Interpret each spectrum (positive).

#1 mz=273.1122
strong (>30%): 81.0701 [C6H9+ loss of C10H8O4] 95.0856 [C7H11+ loss of C9H6O4] 109.0649 [C7H9O+ loss of C9H8O3] 147.0441 [C9H7O2+ loss of C7H10O2] 163.0391 [C9H7O3+ loss of C7H10O] 175.1483 191.0341 [C10H7O4+ loss of C6H10] 228.1961
medium (5-30%): 79.0544 [C6H7+ loss of C10H10O4] 91.0543 [C7H7+ loss of C9H10O4] 97.1011 107.0493 [C7H7O+ loss of C9H10O3] 107.0856 [C8H11+ loss of C8H6O4] 109.1013 [C8H13+ loss of C8H4O4] 119.0493 [C8H7O+ loss of C8H10O3] 119.0856 [C9H11+ loss of C7H6O4] 133.1010 145.0283 [C9H5O2+ loss of C7H12O2] 159.0805 [C11H11O+ loss of C5H6O3] 173.0962 [C12H13O+ loss of C4H4O3] 193.1588 199.1119 [C14H15O+ loss of C2H2O3] 211.1689 215.1430 217.0864 [C13H13O3+ loss of C3H4O] 217.1222 [C14H17O2+ loss of C2O2] 227.1061 [C15H15O2+ loss of CH2O2] 273.1130 [precursor]
Assignment: The ion is C16H17O4+. Retention 477 s.

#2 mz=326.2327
strong (>30%): 155.1067 [C9H15O2+ loss of C9H17NO2]
medium (5-30%): 85.0649 [C5H9O+] 93.0700 [C7H9+] 95.0855 [C7H11+] 97.0648 [C6H9O+] 107.0855 [C8H11+] 109.1012 [C8H13+] 113.0961 [C7H13O+] 121.1011 137.0600 [C8H9O2+ loss of C10H23NO2] 149.0964 [C10H13O+ loss of C8H19NO3] 149.1326 [C11H17+ loss of C7H15NO4] 167.0703 [C9H11O3+ loss of C9H21NO] 171.1170 [C13H15+ loss of C5H17NO4] 189.1275 231.1378 [C15H19O2+ loss of C3H13NO2] 235.1328 245.1545 [C16H21O2+ loss of C2H11NO2] 249.1489 [C15H21O3+ loss of C3H11NO] 263.1644 [C16H23O3+ loss of C2H9NO] 273.1848 [C18H25O2+ loss of 2 H2O + NH3] 277.1438 291.1591 291.1953 [C18H27O3+ loss of H2O + NH3] 294.2063 [C17H28NO3+ loss of CH4O] 309.1332 309.1693 326.2338 [precursor]
Assignment: The ion is C18H32NO4+. Retention 480 s.

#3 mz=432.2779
strong (>30%): 95.0856 [C7H11+] 126.0220 [C2H8NO3S+]
medium (5-30%): 81.0701 [C6H9+] 83.0493 83.0857 93.0700 [C7H9+] 107.0856 [C8H11+] 109.1013 [C8H13+] 121.1013 123.1169 [C9H15+] 135.1168 [C10H15+] 137.1326 [C10H17+] 163.1119 [C11H15O+] 208.0640 [C7H14NO4S+] 247.2422 289.2526 [C20H33O+ loss of C2H9NO4S] 414.2688 [C22H40NO4S+ loss of H2O]
weak (<5%): 97.1014 108.0115 [C2H6NO2S+] 149.1326 [C11H17+] 159.1167 [C12H15+] 166.0535 191.1798 [C14H23+]
Assignment: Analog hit: FA 20:3 amide of taurine | [M+H]+ | delta +18.0106 | +H2O. That gives C22H42NO5S+. The link is tentative. Retention 484 s.

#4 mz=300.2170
strong (>30%): 195.1745 [C13H23O+ loss of C3H7NO3] 251.1644 [C15H23O3+ loss of CH7NO] 269.1750 [C15H25O4+ loss of CH5N]
medium (5-30%): 81.0701 [C6H9+] 93.0701 [C7H9+] 95.0857 [C7H11+] 97.0651 [C6H9O+] 107.0856 [C8H11+ loss of C8H19NO4] 109.1011 [C8H13+ loss of C8H17NO4] 111.0442 [C6H7O2+ loss of C10H23NO2] 119.0856 [C9H11+ loss of C7H19NO4] 121.1011 123.1170 [C9H15+ loss of C7H15NO4] 131.0856 [C10H11+ loss of C6H19NO4] 133.1013 135.1175 [C10H15+ loss of C6H15NO4] 149.0965 [C10H13O+ loss of C6H17NO3] 163.1121 [C11H15O+ loss of C5H15NO3] 187.1482 [C14H19+ loss of C2H11NO4] 205.1222 [C13H17O2+ loss of C3H13NO2] 223.1338 [C13H19O3+ loss of C3H11NO] 223.1695 [C14H23O2+ loss of C2H7NO2] 233.1174 251.1283 265.1447 265.1788 268.1906 [C15H26NO3+ loss of CH4O] 283.1521
Assignment: The ion is C16H30NO4+. Retention 485 s.

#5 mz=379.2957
strong (>30%): 81.0701 [C6H9+] 114.0915 [C6H12NO+] 175.1079 [C7H15N2O3+] 379.2957 [precursor]
medium (5-30%): 79.0544 [C6H7+] 84.0810 [C5H10N+] 93.0701 [C7H9+] 95.0492 [C6H7O+] 95.0856 [C7H11+] 107.0856 [C8H11+] 109.0649 [C7H9O+] 109.1013 [C8H13+] 121.1012 123.1169 [C9H15+] 131.1180 [C6H15N2O+] 133.1013 135.1170 [C10H15+] 137.1327 [C10H17+] 149.1327 [C11H17+] 158.0816 [C7H12NO3+] 165.0913 [C10H13O2+] 305.8939 335.3060 [C21H39N2O+ loss of CO2] 361.2005
weak (<5%): 119.0858 [C9H11+] 145.1012 157.1001 159.1170 [C12H15+]
Assignment: Likely formula C22H38N2O3 ([M+H]+, ion C22H39N2O3+). Retention 485 s.

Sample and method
Source given for the study: Ocean Environmental Samples
Mass spectrometer: Q Exactive
Method: Q Exactive
Study: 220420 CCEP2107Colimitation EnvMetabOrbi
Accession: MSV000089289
